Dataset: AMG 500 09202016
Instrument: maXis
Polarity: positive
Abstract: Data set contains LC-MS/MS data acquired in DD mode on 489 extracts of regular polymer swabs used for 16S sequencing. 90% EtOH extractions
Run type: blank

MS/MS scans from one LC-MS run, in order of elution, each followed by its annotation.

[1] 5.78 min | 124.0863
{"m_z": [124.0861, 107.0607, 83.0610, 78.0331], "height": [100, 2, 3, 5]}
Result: The ion is C6H10N3+.
Fragment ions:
m/z 78.0331 C5H4N+ loss of CH6N2
m/z 83.0610 C4H7N2+ loss of C2H3N
m/z 107.0607 C6H7N2+ loss of NH3
m/z 124.0861 C6H10N3+ precursor

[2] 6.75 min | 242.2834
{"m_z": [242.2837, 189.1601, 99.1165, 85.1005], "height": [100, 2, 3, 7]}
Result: The ion is C16H36N+. Likely class: Organonitrogen compounds.
Fragment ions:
m/z 85.1005 C6H13+
m/z 99.1165 C7H15+
m/z 242.2837 C16H36N+ precursor

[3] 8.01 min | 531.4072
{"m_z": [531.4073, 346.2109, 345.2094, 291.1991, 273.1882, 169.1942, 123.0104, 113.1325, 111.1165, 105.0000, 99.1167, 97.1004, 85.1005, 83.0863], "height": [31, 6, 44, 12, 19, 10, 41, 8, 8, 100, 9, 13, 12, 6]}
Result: [M+H]+ of C30H58O5S; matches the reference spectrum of CCCCCCCCCCCCOC(=O)CCSCCC(=O)OCCCCCCC(O)CCCCC. Chain, branch and double-bond positions are not determined.
Fragment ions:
m/z 83.0863 C6H11+
m/z 85.1005 C6H13+
m/z 97.1004 C7H13+
m/z 99.1167 C7H15+
m/z 105.0000 C3H5O2S+
m/z 111.1165 C8H15+
m/z 113.1325 C8H17+
m/z 123.0104 C3H7O3S+
m/z 169.1942 C12H25+
m/z 273.1882 C15H29O2S+
m/z 291.1991 C15H31O3S+
m/z 345.2094 C18H33O4S+
m/z 531.4073 C30H59O5S+ precursor

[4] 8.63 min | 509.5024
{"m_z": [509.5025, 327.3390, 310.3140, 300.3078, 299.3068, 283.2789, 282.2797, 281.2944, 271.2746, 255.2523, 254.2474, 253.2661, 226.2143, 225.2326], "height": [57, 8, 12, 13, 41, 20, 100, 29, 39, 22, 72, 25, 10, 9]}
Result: Ion C32H65N2O2+, likely [M+H]+ of C32H64N2O2; structure open. Likely class: Fatty Acyls.
Candidates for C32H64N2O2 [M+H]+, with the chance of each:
N-[2-(tetradecanoylamino)ethyl]hexadecanamide, CCCCCCCCCCCCCCCC(=O)NCCNC(=O)CCCCCCCCCCCCC (50%)
not listed (50%)
Fragment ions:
m/z 225.2326 C14H29N2+
m/z 254.2474 C16H32NO+
m/z 271.2746 C16H35N2O+
m/z 281.2944 C18H37N2+
m/z 282.2797 C18H36NO+
m/z 299.3068 C18H39N2O+
m/z 509.5025 C32H65N2O2+ precursor

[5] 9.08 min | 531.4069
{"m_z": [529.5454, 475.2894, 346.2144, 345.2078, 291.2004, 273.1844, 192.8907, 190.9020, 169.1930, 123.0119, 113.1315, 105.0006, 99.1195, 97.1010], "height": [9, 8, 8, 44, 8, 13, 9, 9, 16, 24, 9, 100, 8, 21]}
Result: Level 3: C30H58O5S | [M+H]+ | O=C(CCSCCC(=O)OCCCCCCC(O)CCCCC)OCCCCCCCCCCCC or isomer Chain isomers are possible.
Fragment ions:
m/z 97.1010 C7H13+
m/z 105.0006 C3H5O2S+
m/z 113.1315 C8H17+
m/z 123.0119 C3H7O3S+
m/z 273.1844 C18H25O2+
m/z 291.2004 C15H31O3S+
m/z 345.2078 C18H33O4S+

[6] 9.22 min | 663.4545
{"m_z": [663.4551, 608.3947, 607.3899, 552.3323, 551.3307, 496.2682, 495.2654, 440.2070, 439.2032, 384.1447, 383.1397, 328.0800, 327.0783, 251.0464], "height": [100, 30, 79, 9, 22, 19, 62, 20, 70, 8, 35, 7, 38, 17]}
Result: Level 2: Tris(2,4-di-tert-butylphenyl)phosphate | C42H63O4P | [M+H]+ | CC(C)(C)c1ccc(OP(=O)(Oc2ccc(C(C)(C)C)cc2C(C)(C)C)Oc2ccc(C(C)(C)C)cc2C(C)(C)C)c(C(C)(C)C)c1.
Fragment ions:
m/z 383.1397 C22H24O4P+
m/z 439.2032 C26H32O4P+
m/z 495.2654 C30H40O4P+
m/z 551.3307 C34H48O4P+
m/z 607.3899 C38H56O4P+ loss of C4H8
m/z 663.4551 C42H64O4P+ precursor

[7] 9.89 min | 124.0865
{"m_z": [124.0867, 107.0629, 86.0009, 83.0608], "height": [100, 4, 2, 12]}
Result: The ion is C6H10N3+.
Fragment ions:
m/z 83.0608 C4H7N2+ loss of C2H3N
m/z 124.0867 C6H10N3+ precursor
